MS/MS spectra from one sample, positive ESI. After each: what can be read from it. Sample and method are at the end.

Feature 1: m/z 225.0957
++++ (over 70%):
166.0588 [C5H9N3NaO2+ (loss of C2H5NO)]
+++ (30 to 70%):
225.0933
++ (10 to 30%):
137.0322 [C4H6N2NaO2+ (loss of C3H8N2O)]
+ (up to 10%):
207.0763 207.1135 111.0532 [C3H8N2NaO+] 179.0823 183.1133 128.0708 196.9621 189.0665 89.0603 86.0607 179.1188 154.0594 165.0667
ID: C7H14N4NaO3+; most likely C7H14N4O3 as [M+Na]+. No structure assigned. Estimated probability 0.93. Retention 55 s.

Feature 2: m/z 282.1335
++++ (over 70%):
282.1345 [C14H20NO5+ precursor]
++ (10 to 30%):
236.1283 [C13H18NO3+ (loss of CH2O2)] 264.1240 [C14H18NO4+ (loss of H2O)] 178.0862 [C10H12NO2+] 224.0918 [C11H14NO4+ (loss of C3H6O)] 264.0876
+ (up to 10%):
194.1177 [C11H16NO2+ (loss of C3H4O3)] 149.0962 [C10H13O+] 264.1616 265.1182 151.0755 [C9H11O2+] 170.0814 [C8H12NO3+] 240.1229 [C12H18NO4+ (loss of C2H2O)] 218.0819 [C12H12NO3+ (loss of C2H8O2)] 246.1123 [C14H16NO3+ (loss of 2 H2O)] 191.1055 132.0810 [C9H10N+] 222.1128 [C12H16NO3+ (loss of C2H4O2)] 190.0866 [C11H12NO2+ (loss of C3H8O3)] 192.1026 [C11H14NO2+ (loss of C3H6O3)] 176.1070 [C11H14NO+] 237.1238 218.1173 [C13H16NO2+ (loss of CH2O2 + H2O)] 160.0759 [C10H10NO+] 95.0861 [C7H11+] 126.0553 [C6H8NO2+] 107.0861 [C8H11+] 236.0910
ID: C14H20NO5+; most likely C14H19NO5 as [M+H]+. No structure assigned. Estimated probability 0.91. Retention 118 s.
Chance of each structure for C14H19NO5 [M+H]+: 0.22 CC(=O)C=CC=C(C)C1CNC(C(=O)O)C1CC(=O)O (in silico) | 0.78 none of these

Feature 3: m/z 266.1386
++++ (over 70%):
266.1398 [C14H20NO4+ precursor]
+ (up to 10%):
248.1286 [C14H18NO3+ (loss of H2O)] 248.0890 206.1171 [C12H16NO2+ (loss of C2H4O2)] 220.1345 [C13H18NO2+ (loss of CH2O2)] 220.0979 [C12H14NO3+ (loss of C2H6O)] 194.1182 [C11H16NO2+ (loss of C3H4O2)] 249.1241 204.1025 [C12H14NO2+ (loss of C2H6O2)] 213.0762 202.0867 [C12H12NO2+ (loss of C2H8O2)] 230.1189 [C14H16NO2+ (loss of 2 H2O)] 202.1232 [C13H16NO+ (loss of CH2O2 + H2O)] 176.1073 [C11H14NO+ (loss of C3H6O3)] 180.1019 [C10H14NO2+ (loss of C4H6O2)] 198.1133 [C10H16NO3+ (loss of C4H4O)] 238.1070 [C12H16NO4+ (loss of C2H4)] 204.0651 [C11H10NO3+ (loss of C3H10O)] 178.0861 [C10H12NO2+ (loss of C4H8O2)] 83.0499 [C5H7O+] 99.0443 [C5H7O2+] 112.0762 [C6H10NO+] 138.1284 [C9H16N+] 100.0766 [C5H10NO+] 256.9406 98.0604 [C5H8NO+] 248.0551 192.1019 [C11H14NO2+ (loss of C3H6O2)]
ID: Composition C14H20NO4+; not identified further. Estimated probability 1.00. Retention 60 s.

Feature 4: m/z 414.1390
++++ (over 70%):
379.1027 [C18H19O9+ (loss of H2O + NH3)] 361.1288 379.1406
+++ (30 to 70%):
361.0913 333.0990 397.1065 315.1231 333.1278 343.1179 351.1063 287.0919 [C16H15O5+] 315.0862 [C17H15O6+ (loss of CH9NO4)] 397.1527 111.0445 [C6H7O2+] 114.0917 227.1068 [C15H15O2+] 287.1279 [C17H19O4+]
++ (10 to 30%):
243.1018 [C15H15O3+] 297.1125 269.1174 [C17H17O3+] 305.1023 [C16H17O6+] 185.0967 [C13H13O+] 259.0963 [C15H15O4+] 157.1015 [C12H13+] 97.0289 [C5H5O2+] 351.1452 378.1202 [C18H20NO8+ (loss of 2 H2O)] 396.1299 [C18H22NO9+ (loss of H2O)]
ID: Composition C18H24NO10+; not identified further. Estimated probability 0.96. Retention 157 s.

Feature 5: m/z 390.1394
++++ (over 70%):
355.1027 [C16H19O9+ (loss of H2O + NH3)] 337.0923 [C16H17O8+ (loss of 2 H2O + NH3)] 309.0965
+++ (30 to 70%):
291.0867 [C15H15O6+ (loss of CH9NO4)] 263.0921 [C14H15O5+] 319.0818 [C16H15O7+ (loss of H9NO3)] 337.1293 319.1178 327.1075 [C15H19O8+ (loss of CH5NO2)] 245.0803 217.0853
++ (10 to 30%):
247.0974 [C14H15O4+] 235.0973 [C13H15O4+] 355.1405 281.1025 [C14H17O6+] 291.1230 273.0762 [C15H13O5+] 173.0967 [C12H13O+] 175.0756 [C11H11O2+] 249.0762 [C13H13O5+] 203.0710 [C12H11O3+] 273.1118 373.1120 219.1020 [C13H15O3+] 372.1540 267.0861 [C13H15O6+] 177.0913 [C11H13O2+] 201.0919 [C13H13O2+]
ID: C16H24NO10+; most likely C16H20O10 as [M+NH4]+. No structure assigned. Estimated probability 0.98. Retention 120 s.

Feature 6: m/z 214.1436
++++ (over 70%):
214.1436 [C11H20NO3+ precursor]
+++ (30 to 70%):
136.1122 [C9H14N+ (loss of C2H6O3)]
++ (10 to 30%):
196.1332 [C11H18NO2+ (loss of H2O)] 119.0858 [C9H11+ (loss of C2H9NO3)] 154.1227 [C9H16NO+ (loss of C2H4O2)] 133.1013 [C10H13+ (loss of CH7NO3)]
+ (up to 10%):
142.0864 [C7H12NO2+ (loss of C4H8O)] 178.1227 [C11H16NO+ (loss of 2 H2O)] 196.0959 141.0006 196.0605 95.0497 [C6H7O+] 105.0704 [C8H9+] 168.1014 [C9H14NO2+ (loss of C2H6O)] 93.0704 [C7H9+] 91.0548 [C7H7+] 95.0860 [C7H11+] 88.0399 [C3H6NO2+] 154.0861 [C8H12NO2+ (loss of C3H8O)] 150.0909 [C9H12NO+ (loss of C2H8O2)] 94.0655 [C6H8N+] 82.0658 [C5H8N+] 158.0271 137.0958 [C9H13O+ (loss of C2H7NO2)] 140.0707 [C7H10NO2+ (loss of C4H10O)] 124.0755 [C7H10NO+ (loss of C4H10O2)] 161.0960 [C11H13O+ (loss of 2 H2O + NH3)] 168.0658
ID: Composition C11H20NO3+; not identified further. Estimated probability 1.00. Retention 138 s.

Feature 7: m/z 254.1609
++++ (over 70%):
195.1129 [C10H15N2O2+ (loss of CH5N3)] 254.1618 [C11H20N5O2+ precursor]
+++ (30 to 70%):
194.1294 [C10H16N3O+ (loss of CH4N2O)]
++ (10 to 30%):
223.1077 171.0139 167.1178 [C9H15N2O+ (loss of C2H5N3O)]
+ (up to 10%):
236.0907 237.1359 [C11H17N4O2+ (loss of NH3)] 125.0711 [C6H9N2O+] 166.1339 [C9H16N3+ (loss of C2H4N2O2)] 98.0607 [C5H8NO+] 236.0553 208.0974 99.0445 153.0035 220.1083 236.1293 96.0813 208.1337 103.0395 218.0821 180.1024 87.0446 162.0911 212.1399 192.1017 166.0863 190.0866
ID: C11H20N5O2+; most likely C11H19N5O2 as [M+H]+. No structure assigned. Class: Carboxylic acids and derivatives. Estimated probability 0.98. Retention 58 s.
Chance of each structure for C11H19N5O2 [M+H]+: 0.34 Verpacamide A, NC(N)=NCCCC1NC(=O)C2CCCN2C1=O | 0.66 none of these

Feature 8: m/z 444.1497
++++ (over 70%):
100.1125
+++ (30 to 70%):
391.1020 [C19H19O9+ (loss of 2 H2O + NH3)] 409.1162 363.1107 345.0977 [C18H17O7+ (loss of CH9NO4)]
++ (10 to 30%):
373.0919 [C19H17O8+ (loss of H9NO3)] 381.1181 [C18H21O9+ (loss of CH5NO2)] 317.1028 [C17H17O6+] 409.0723 363.0709 [C17H15O9+ (loss of C2H11NO2)] 427.1285 213.0912 [C14H13O2+] 345.0599 83.0862 [C6H11+] 299.0924 [C17H15O5+] 391.0591 331.0833 301.1073 [C17H17O5+] 327.0854
+ (up to 10%):
259.0958 201.0913 [C13H13O2+] 345.1341 283.0973 [C17H15O4+] 391.1464 255.1033 271.0958 273.1134 [C16H17O4+] 355.0796
ID: Composition C19H26NO11+; not identified further. Estimated probability 0.99. Retention 74 s.

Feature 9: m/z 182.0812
++++ (over 70%):
136.0757 [C8H10NO+ (loss of CH2O2)]
+++ (30 to 70%):
123.0442 [C7H7O2+ (loss of C2H5NO)] 165.0546 [C9H9O3+ (loss of NH3)]
++ (10 to 30%):
119.0494 [C8H7O+ (loss of CH5NO2)] 147.0440 [C9H7O2+ (loss of H2O + NH3)] 91.0547 [C7H7+ (loss of C2H5NO3)]
+ (up to 10%):
95.0496 [C6H7O+ (loss of C3H5NO2)] 182.0809 [C9H12NO3+ precursor]
ID: Neutral formula C9H11NO3 ([M+H]+); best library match Tyrosine, SMILES O=C(O)C(N)Cc1ccc(O)cc1. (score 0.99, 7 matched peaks). Retention 53 s.

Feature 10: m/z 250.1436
++++ (over 70%):
250.1442 [C14H20NO3+ precursor]
+ (up to 10%):
104.0710 [C4H10NO2+] 232.0973 100.1126 [C6H14N+] 204.1023 [C12H14NO2+ (loss of C2H6O)] 232.1353 111.0442 [C6H7O2+] 124.0758 [C7H10NO+] 226.9249 206.1177 [C12H16NO2+ (loss of C2H4O)] 188.1073 [C12H14NO+ (loss of C2H6O2)] 232.1167 101.0602 [C5H9O2+] 215.0912 86.0607 [C4H8NO+] 224.9272 190.0875 [C11H12NO2+ (loss of C3H8O)] 158.0965 [C11H12N+ (loss of C3H8O3)] 127.0391 [C6H7O3+] 186.0919 [C12H12NO+ (loss of C2H8O2)] 222.1126 [C12H16NO3+ (loss of C2H4)] 222.0441 160.0757 [C10H10NO+ (loss of C4H10O2)] 97.0652 [C6H9O+] 162.0910 [C10H12NO+ (loss of C4H8O2)] 99.0445 [C5H7O2+] 122.0816 [C4H12NO3+] 140.0711 [C7H10NO2+]
ID: Composition C14H20NO3+; not identified further. Estimated probability 0.99. Retention 68 s.

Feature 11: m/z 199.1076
++++ (over 70%):
153.1023 [C8H13N2O+ (loss of CH2O2)] 199.1077 [C9H15N2O3+ precursor]
+++ (30 to 70%):
181.0972 [C9H13N2O2+ (loss of H2O)] 125.0711 [C6H9N2O+ (loss of C3H6O2)]
++ (10 to 30%):
125.0027 106.9923 158.0029
+ (up to 10%):
157.0968 [C7H13N2O2+ (loss of C2H2O)] 97.0083 176.0134 171.1129 [C8H15N2O2+ (loss of CO)] 139.0755 [C8H11O2+ (loss of CH4N2O)] 100.1123 [C6H14N+ (loss of C3HNO3)] 140.0708 [C7H10NO2+ (loss of C2H5NO)] 154.0862 [C8H12NO2+ (loss of CH3NO)] 95.0493 [C6H7O+] 109.0651 97.0765 135.0805 93.0704 181.0127 110.0603 83.0498 98.0605 121.0650 111.0441 163.0752 112.0761
ID: Composition C9H15N2O3+; not identified further. Estimated probability 1.00. Retention 70 s.

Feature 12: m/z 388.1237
++++ (over 70%):
100.1125
+++ (30 to 70%):
353.0848
++ (10 to 30%):
335.1133 307.0816 [C15H15O7+ (loss of CH7NO3)] 353.1269 307.1181 335.0760 [C16H15O8+ (loss of 2 H2O + NH3)] 289.0717 [C15H13O6+ (loss of CH9NO4)] 317.1020 261.0754 [C14H13O5+] 271.0970 279.0858 325.0917 [C15H17O8+ (loss of CH5NO2)] 371.0974 [C16H19O10+ (loss of NH3)] 289.1070 243.1021 [C15H15O3+] 371.1331 83.0862 [C6H11+]
+ (up to 10%):
261.1122 [C15H17O4+] 201.0902 187.0752 [C12H11O2+] 317.0675 245.0800 243.0655 [C14H11O4+] 147.0803 [C10H11O+] 245.1167 217.0867 [C13H13O3+] 263.0920 [C14H15O5+]
ID: Composition C16H22NO10+; not identified further. Estimated probability 0.99. Retention 75 s.

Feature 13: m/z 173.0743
++++ (over 70%):
173.0743 [C7H13N2OS+ precursor] 145.0431 [C5H9N2OS+ (loss of C2H4)]
++ (10 to 30%):
117.0120 [C3H5N2OS+ (loss of C4H8)]
+ (up to 10%):
150.0142 128.1436 122.0196 100.1124 95.0498 [C6H7O+ (loss of CH6N2S)] 127.0755 93.0705 [C7H9+ (loss of H4N2OS)] 113.0598 149.9405 109.0652 137.0601 132.0037 85.0290 99.0443 81.0705 97.0652 155.1063 85.0653 123.0441 111.0444 109.1018 128.0709 79.0550 141.0547 128.1072
ID: C7H13N2OS+; most likely C7H12N2OS as [M+H]+. No structure assigned. Estimated probability 0.90. Retention 120 s.

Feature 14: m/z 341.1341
++++ (over 70%):
341.1346 [C15H21N2O7+ precursor]
+++ (30 to 70%):
323.1237 [C15H19N2O6+ (loss of H2O)]
++ (10 to 30%):
305.1121 100.1126 [C6H14N+] 324.1054 306.0991 111.0442 [C6H7O2+] 171.1138 [C8H15N2O2+] 277.1161 295.1284 323.0862 154.0867 [C8H12NO2+]
+ (up to 10%):
287.1016 278.1033 [C14H16NO5+ (loss of CH5NO2)] 323.1625 234.1132 [C13H16NO3+] 305.0754 281.1125 231.1024 [C14H15O3+] 216.1030 [C13H14NO2+] 185.0963 [C13H13O+] 150.0553 [C8H8NO2+] 213.0916 [C14H13O2+] 259.1023 260.0928 [C14H14NO4+ (loss of CH7NO3)] 231.0651 [C13H11O4+] 267.0973 [C12H15N2O5+ (loss of C3H6O2)] 187.1118 [C13H15O+]
ID: Composition C15H21N2O7+; not identified further. Estimated probability 0.95. Retention 67 s.

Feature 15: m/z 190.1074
++++ (over 70%):
144.1020 [C7H14NO2+ (loss of CH2O2)]
++ (10 to 30%):
98.0969 [C6H12N+ (loss of C2H4O4)] 121.9664
+ (up to 10%):
76.0400 [C2H6NO2+] 88.0398 [C3H6NO2+] 190.1071 [C8H16NO4+ precursor] 126.0552 112.0761 103.9560 98.0606
ID: Composition C8H16NO4+; not identified further. Estimated probability 1.00. Retention 56 s.

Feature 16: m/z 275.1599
++++ (over 70%):
139.0866 [C7H11N2O+]
+++ (30 to 70%):
181.0972 [C9H13N2O2+ (loss of C3H10O3)] 163.0865 [C9H11N2O+]
++ (10 to 30%):
233.1498 [C10H21N2O4+ (loss of C2H2O)] 154.0862 [C8H12NO2+]
+ (up to 10%):
215.1395 [C10H19N2O3+ (loss of C2H4O2)] 275.1595 [C12H23N2O5+ precursor] 183.1128 [C9H15N2O2+ (loss of C3H8O3)] 257.1511 [C12H21N2O4+ (loss of H2O)] 217.1046 201.1232 [C9H17N2O3+ (loss of C3H6O2)] 112.0756 [C6H10NO+] 140.0710 [C7H10NO2+] 257.1271 211.0601 86.0969 225.1241 157.0979 109.0653 113.0602 105.0704 97.0651 165.1023 138.0911 125.0598 79.0550
ID: Composition C12H23N2O5+; not identified further. Estimated probability 0.95. Retention 111 s.

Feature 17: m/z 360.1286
++++ (over 70%):
172.0968 [C8H14NO3+]
+++ (30 to 70%):
154.0862 [C8H12NO2+] 325.0917 [C15H17O8+ (loss of H2O + NH3)]
++ (10 to 30%):
307.0811 [C15H15O7+ (loss of 2 H2O + NH3)] 279.0863 [C14H15O6+ (loss of CH7NO3)] 261.1113 307.1175 325.1274 297.0973 [C14H17O7+ (loss of CH5NO2)] 261.0766 [C14H13O5+ (loss of CH9NO4)] 343.0999 251.0906 279.1227 233.0807 [C13H13O4+] 289.1068 86.0970 185.1647 215.1073 [C14H15O2+] 189.0897
+ (up to 10%):
217.0864 [C13H13O3+] 243.1019 175.0754 [C11H11O2+] 289.0710 [C15H13O6+ (loss of H9NO3)] 235.0965 [C13H15O4+] 191.0702 [C11H11O3+] 215.0700 [C13H11O3+] 343.1382 133.0761
ID: Composition C15H22NO9+; not identified further. Estimated probability 0.96. Retention 136 s.

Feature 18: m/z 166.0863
++++ (over 70%):
166.0862 [C9H12NO2+ precursor]
++ (10 to 30%):
120.0810 [C8H10N+ (loss of CH2O2)] 138.0913 [C8H12NO+ (loss of CO)]
+ (up to 10%):
122.0601 [C7H8NO+ (loss of C2H4O)] 151.0628 [C8H9NO2+•] 148.1122 148.0755 [C9H10NO+ (loss of H2O)] 124.0758 [C7H10NO+ (loss of C2H2O)] 104.0790 138.0553 [C7H8NO2+ (loss of C2H4)] 120.0445 [C7H6NO+ (loss of C2H6O)] 123.0678 [C7H9NO+•] 103.0756 148.0393 121.0649 [C8H9O+ (loss of CH3NO)] 108.0445 [C6H6NO+ (loss of C3H6O)] 110.0603 [C6H8NO+ (loss of C3H4O)] 134.0966 90.0635 134.0600 [C8H8NO+ (loss of CH4O)] 106.0652 [C7H8N+ (loss of C2H4O2)] 95.0858 [C7H11+ (loss of C2HNO2)] 93.0699 [C7H9+ (loss of C2H3NO2)] 149.0708 124.0842 96.0810 [C6H10N+ (loss of C3H2O2)] 83.0497 [C5H7O+ (loss of C4H5NO)] 96.0445 [C5H6NO+ (loss of C4H6O)]
ID: Composition C9H12NO2+; not identified further. Estimated probability 1.00. Retention 123 s.

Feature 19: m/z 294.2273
++++ (over 70%):
100.1125 [C6H14N+]
+ (up to 10%):
83.0861 [C6H11+] 84.0814
ID: C14H32NO5+; most likely C14H31NO5 as [M+H]+. No structure assigned. Class: Organooxygen compounds. Estimated probability 0.99. Retention 75 s.
Chance of each structure for C14H31NO5 [M+H]+: 0.14 NCCCCCCOCCOCCOCCOCCO (in silico) | 0.86 none of these

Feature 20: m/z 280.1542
++++ (over 70%):
280.1552 [C15H22NO4+ precursor]
++ (10 to 30%):
100.1126 [C6H14N+]
+ (up to 10%):
262.1050 262.1466 263.1031 83.0861 [C6H11+] 234.1489 [C14H20NO2+ (loss of CH2O2)] 234.1125 [C13H16NO3+ (loss of C2H6O)] 262.1801 220.1338 [C13H18NO2+ (loss of C2H4O2)] 262.0705 244.0966 178.0875 [C10H12NO2+] 111.0446 [C6H7O2+] 216.1388 [C14H18NO+ (loss of CH2O2 + H2O)] 174.0918 [C11H12NO+] 216.0658 216.1034 218.1175 [C13H16NO2+ (loss of C2H6O2)] 206.1174 [C12H16NO2+ (loss of C3H6O2)] 176.1069 [C11H14NO+] 263.1362 218.0816 [C12H12NO3+ (loss of C3H10O)] 220.0605 81.0704 [C6H9+] 120.0815 [C8H10N+] 115.0870 180.1019 [C10H14NO2+]
ID: Composition C15H22NO4+; not identified further. Estimated probability 0.97. Retention 74 s.

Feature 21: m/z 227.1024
++++ (over 70%):
116.0709 [C5H10NO2+]
+++ (30 to 70%):
84.0450 [C4H6NO+] 209.0928 [C10H13N2O3+ (loss of H2O)] 181.0975 [C9H13N2O2+ (loss of CH2O2)] 227.1046 [C10H15N2O4+ precursor]
++ (10 to 30%):
100.1126
+ (up to 10%):
182.0815 [C9H12NO3+ (loss of CH3NO)] 163.0753 149.0602 [C9H9O2+ (loss of CH6N2O2)] 135.0809 [C9H11O+ (loss of CH4N2O3)] 95.0497 [C6H7O+] 167.0703 [C9H11O3+ (loss of CH4N2O)] 128.0709 [C6H10NO2+ (loss of C4H5NO2)] 168.0660 [C8H10NO3+ (loss of C2H5NO)] 123.0808 [C8H11O+] 209.1657 93.0704 [C7H9+] 81.0706 [C6H9+] 182.1176 107.0859 [C8H11+] 167.0821 [C8H11N2O2+ (loss of C2H4O2)] 168.1026 [C9H14NO2+ (loss of CHNO2)] 185.0919 [C8H13N2O3+ (loss of C2H2O)] 126.0553 [C6H8NO2+] 121.0652 [C8H9O+] 164.1002 98.0606 96.0813
ID: C10H15N2O4+; most likely C10H14N2O4 as [M+H]+. No structure assigned. Class: Carboxylic acids and derivatives. Estimated probability 0.84. Retention 94 s.

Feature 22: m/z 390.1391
++++ (over 70%):
100.1125
+++ (30 to 70%):
337.0921 [C16H17O8+ (loss of 2 H2O + NH3)] 355.1020
++ (10 to 30%):
309.0972 [C15H17O7+ (loss of CH7NO3)] 291.0873 [C15H15O6+ (loss of CH9NO4)] 327.1081 [C15H19O8+ (loss of CH5NO2)] 319.0819 [C16H15O7+ (loss of H9NO3)] 245.0813 [C14H13O4+] 263.0916 [C14H15O5+] 273.0771 [C15H13O5+] 291.1558 217.0857 [C13H13O3+] 309.0608 [C14H13O8+ (loss of C2H11NO2)] 319.1181 355.0652 83.0863 [C6H11+] 249.0761 [C13H13O5+] 281.1043 299.1250 247.0965 [C14H15O4+] 232.1183 [C10H18NO5+] 273.1121
+ (up to 10%):
337.1293 179.0825 245.0438 169.0978 221.0811 [C12H13O4+] 153.0550 [C8H9O3+]
ID: Composition C16H24NO10+; not identified further. Estimated probability 0.93. Retention 73 s.

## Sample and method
Source given for the study: environmental samples
Mass spectrometer: Q Exactive
Preparation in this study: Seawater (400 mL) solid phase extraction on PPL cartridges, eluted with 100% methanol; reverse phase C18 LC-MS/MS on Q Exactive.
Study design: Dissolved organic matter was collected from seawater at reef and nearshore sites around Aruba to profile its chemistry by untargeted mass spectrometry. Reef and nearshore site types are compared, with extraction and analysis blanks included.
Material: seawater dissolved organic matter
Extract: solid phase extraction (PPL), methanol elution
Depth (m): 10
Method: C18 reverse phase, Q Exactive
Setting: reef
Project: DOM samples from Aruba 2019
Keywords: dissolved organic matter
